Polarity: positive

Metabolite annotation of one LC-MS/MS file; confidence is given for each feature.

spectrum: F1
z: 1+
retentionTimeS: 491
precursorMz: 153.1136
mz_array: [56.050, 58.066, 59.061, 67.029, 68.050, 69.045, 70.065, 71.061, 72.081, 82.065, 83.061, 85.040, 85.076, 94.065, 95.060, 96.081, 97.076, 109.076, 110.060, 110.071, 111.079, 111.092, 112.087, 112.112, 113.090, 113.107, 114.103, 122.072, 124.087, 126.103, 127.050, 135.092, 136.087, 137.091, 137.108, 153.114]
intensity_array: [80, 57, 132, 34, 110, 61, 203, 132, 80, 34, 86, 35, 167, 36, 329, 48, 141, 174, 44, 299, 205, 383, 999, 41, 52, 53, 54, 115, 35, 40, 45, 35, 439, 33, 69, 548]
assignment: ["C3H6N+ (C4H7N3 lost)", "C3H8N+ (C4H5N3 lost)", "C2H7N2+ (C5H6N2 lost)", null, "C4H6N+ (C3H7N3 lost)", "C3H5N2+ (C4H8N2 lost)", "C4H8N+ (C3H5N3 lost)", "C3H7N2+ (C4H6N2 lost)", "C4H10N+ (C3H3N3 lost)", null, "C4H7N2+ (C3H6N2 lost)", null, "C4H9N2+ (C3H4N2 lost)", null, "C5H7N2+ (C2H6N2 lost)", "C6H10N+ (CH3N3 lost)", "C5H9N2+ (C2H4N2 lost)", "C6H9N2+ (CH4N2 lost)", null, "C5H8N3+ (C2H5N lost)", null, "C6H11N2+ (CH2N2 lost)", "C5H10N3+ (C2H3N lost)", null, null, "C6H13N2+ (CN2 lost)", "C5H12N3+ (C2HN lost)", "C6H8N3+ (CH5N lost)", null, null, null, null, "C7H10N3+ (NH3 lost)", null, null, "C7H13N4+ precursor"]
Call: The ion is C7H13N4+.

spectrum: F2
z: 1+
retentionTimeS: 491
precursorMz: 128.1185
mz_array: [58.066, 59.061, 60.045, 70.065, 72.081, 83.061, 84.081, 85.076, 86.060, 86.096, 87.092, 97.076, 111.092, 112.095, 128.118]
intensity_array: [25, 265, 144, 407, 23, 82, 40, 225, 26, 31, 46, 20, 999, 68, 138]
assignment: [null, "C2H7N2+ (C4H7N lost)", null, "C4H8N+ (C2H6N2 lost)", null, "C4H7N2+ (C2H7N lost)", null, "C4H9N2+ (C2H5N lost)", null, null, "C4H11N2+ (C2H3N lost)", null, "C6H11N2+ (NH3 lost)", null, "C6H14N3+ precursor"]
Call: The ion is C6H14N3+.
Ranked candidates for C6H13N3 [M+H]+: 2-(2-methyl-4,5-dihydroimidazol-1-yl)ethanamine, CC1=NCCN1CCN: 10% | other: 90%

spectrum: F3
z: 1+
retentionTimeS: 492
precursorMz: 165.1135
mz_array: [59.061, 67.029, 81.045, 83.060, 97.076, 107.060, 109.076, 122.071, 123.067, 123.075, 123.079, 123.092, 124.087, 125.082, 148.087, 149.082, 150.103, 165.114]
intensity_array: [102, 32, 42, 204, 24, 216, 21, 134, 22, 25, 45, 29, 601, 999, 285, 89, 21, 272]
assignment: ["C2H7N2+", null, "C4H5N2+ (C4H8N2 lost)", "C4H7N2+ (C4H6N2 lost)", null, "C6H7N2+ (C2H6N2 lost)", null, "C6H8N3+ (C2H5N lost)", null, null, null, null, "C6H10N3+ (C2H3N lost)", "C5H9N4+ (C3H4 lost)", "C8H10N3+ (NH3 lost)", "C7H9N4+ (CH4 lost)", null, "C8H13N4+ precursor"]
Call: The ion is C8H13N4+.

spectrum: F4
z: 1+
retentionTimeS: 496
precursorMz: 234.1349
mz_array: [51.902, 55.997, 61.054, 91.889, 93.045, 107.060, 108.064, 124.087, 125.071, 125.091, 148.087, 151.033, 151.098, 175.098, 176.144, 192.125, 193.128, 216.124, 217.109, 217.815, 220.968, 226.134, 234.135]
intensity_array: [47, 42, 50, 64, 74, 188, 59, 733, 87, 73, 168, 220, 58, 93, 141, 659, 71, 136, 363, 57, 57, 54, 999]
assignment: [null, null, null, null, "C5H5N2+", "C6H7N2+", null, "C6H10N3+", "C6H9N2O+", null, "C8H10N3+ (C3H6N2O lost)", null, "C7H11N4+ (C4H5NO lost)", "C9H11N4+ (C2H5NO lost)", null, "C9H14N5+ (C2H2O lost)", null, "C11H14N5+ (H2O lost)", "C11H13N4O+ (NH3 lost)", null, null, null, "C11H16N5O+ precursor"]
Call: Best ion formula, uncertain: C11H16N5O+.
